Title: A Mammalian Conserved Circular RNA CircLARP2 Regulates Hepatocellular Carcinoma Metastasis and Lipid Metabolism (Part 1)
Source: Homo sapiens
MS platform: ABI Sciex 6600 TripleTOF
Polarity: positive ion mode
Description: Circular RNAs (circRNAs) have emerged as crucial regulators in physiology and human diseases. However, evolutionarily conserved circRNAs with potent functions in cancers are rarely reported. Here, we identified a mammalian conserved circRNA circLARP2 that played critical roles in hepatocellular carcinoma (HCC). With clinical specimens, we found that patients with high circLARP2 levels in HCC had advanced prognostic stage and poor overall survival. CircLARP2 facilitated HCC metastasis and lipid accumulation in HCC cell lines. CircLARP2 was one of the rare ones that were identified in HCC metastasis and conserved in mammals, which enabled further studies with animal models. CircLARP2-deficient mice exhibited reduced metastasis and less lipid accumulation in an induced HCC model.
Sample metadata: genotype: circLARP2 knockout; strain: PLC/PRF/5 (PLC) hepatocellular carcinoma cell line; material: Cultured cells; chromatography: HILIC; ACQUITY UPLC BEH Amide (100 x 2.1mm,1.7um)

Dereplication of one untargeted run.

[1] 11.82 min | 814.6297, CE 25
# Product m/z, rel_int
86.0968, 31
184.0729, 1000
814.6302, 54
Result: Likely formula C46H88NO8P ([M+H]+, ion C46H89NO8P+). Likely class: Glycerophospholipids. Confidence 0.95.
Peaks:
  184.0729: C5H15NO4P+
  814.6302: C46H89NO8P+ (precursor)

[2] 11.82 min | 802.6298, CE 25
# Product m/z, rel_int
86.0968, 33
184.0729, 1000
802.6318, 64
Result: [M+H]+ of PC 37:1, C45H88NO8P (rule-based lipid annotation).
Peaks:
  184.0729: C5H15NO4P+
  802.6318: C45H89NO8P+ (precursor)

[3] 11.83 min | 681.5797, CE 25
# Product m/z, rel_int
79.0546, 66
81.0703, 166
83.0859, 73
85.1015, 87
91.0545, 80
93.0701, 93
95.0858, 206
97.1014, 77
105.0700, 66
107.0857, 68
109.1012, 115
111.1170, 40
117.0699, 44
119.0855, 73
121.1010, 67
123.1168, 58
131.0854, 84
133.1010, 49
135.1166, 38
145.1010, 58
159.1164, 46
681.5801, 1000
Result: Ion formula C43H78NaO4+; adduct and structure open. This ion alone may not settle the call. Confidence 0.95.
Peaks:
  79.0546: C6H7+
  81.0703: C6H9+
  83.0859: C6H11+
  85.1015: C6H13+
  91.0545: C7H7+
  93.0701: C7H9+
  95.0858: C7H11+
  97.1014: C7H13+
  105.0700: C8H9+
  107.0857: C8H11+
  109.1012: C8H13+
  111.1170: C8H15+
  117.0699: C9H9+
  119.0855: C9H11+
  121.1010: C9H13+
  123.1168: C9H15+
  131.0854: C10H11+
  133.1010: C10H13+
  135.1166: C10H15+
  145.1010: C11H13+
  159.1164: C12H15+
  681.5801: C43H78NaO4+ (precursor)

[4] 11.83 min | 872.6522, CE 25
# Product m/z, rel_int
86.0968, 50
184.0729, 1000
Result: Lipid: PC O-44:8 (C52H90NO7P, [M+H]+).
Peaks:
  86.0968: C5H12N+
  184.0729: C5H15NO4P+

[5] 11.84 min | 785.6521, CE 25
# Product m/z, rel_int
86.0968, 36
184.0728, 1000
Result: [M+H]+ of SM 40:2;O2, C45H89N2O6P. Confidence 0.96.
Peaks:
  184.0728: C5H15NO4P+

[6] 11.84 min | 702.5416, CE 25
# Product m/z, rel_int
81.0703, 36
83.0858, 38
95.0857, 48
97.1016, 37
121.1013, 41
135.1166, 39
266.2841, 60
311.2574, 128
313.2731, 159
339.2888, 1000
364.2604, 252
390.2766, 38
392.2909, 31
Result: Likely formula C39H76NO7P ([M+H]+, ion C39H77NO7P+). Likely class: Glycerophospholipids. Confidence 0.99.
Peaks:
  95.0857: C7H11+
  121.1013: C9H13+
  266.2841: C18H36N+
  311.2574: C19H35O3+
  313.2731: C19H37O3+
  339.2888: C21H39O3+
  364.2604: C18H39NO4P+

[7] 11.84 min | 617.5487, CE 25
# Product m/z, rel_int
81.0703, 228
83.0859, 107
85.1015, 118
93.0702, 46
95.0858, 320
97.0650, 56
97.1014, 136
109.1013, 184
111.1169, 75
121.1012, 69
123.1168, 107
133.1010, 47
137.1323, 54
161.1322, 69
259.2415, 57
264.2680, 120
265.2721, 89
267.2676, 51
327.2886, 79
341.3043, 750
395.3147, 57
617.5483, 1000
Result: Ion formula C40H73O4+; adduct and structure open. Likely class: Glycerolipids. Confidence 0.98.
Peaks:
  81.0703: C6H9+
  83.0859: C6H11+
  85.1015: C6H13+
  93.0702: C7H9+
  95.0858: C7H11+
  97.0650: C6H9O+
  97.1014: C7H13+
  109.1013: C8H13+
  111.1169: C8H15+
  121.1012: C9H13+
  123.1168: C9H15+
  133.1010: C10H13+
  137.1323: C10H17+
  161.1322: C12H17+
  259.2415: C19H31+
  267.2676: C18H35O+
  327.2886: C20H39O3+
  341.3043: C21H41O3+
  395.3147: C24H43O4+
  617.5483: C40H73O4+ (precursor)

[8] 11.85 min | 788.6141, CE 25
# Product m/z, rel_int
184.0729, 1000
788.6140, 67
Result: Likely formula C44H86NO8P ([M+H]+, ion C44H87NO8P+). Likely class: Glycerophospholipids. Confidence 0.99.
Peaks:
  184.0729: C5H15NO4P+
  788.6140: C44H87NO8P+ (precursor)
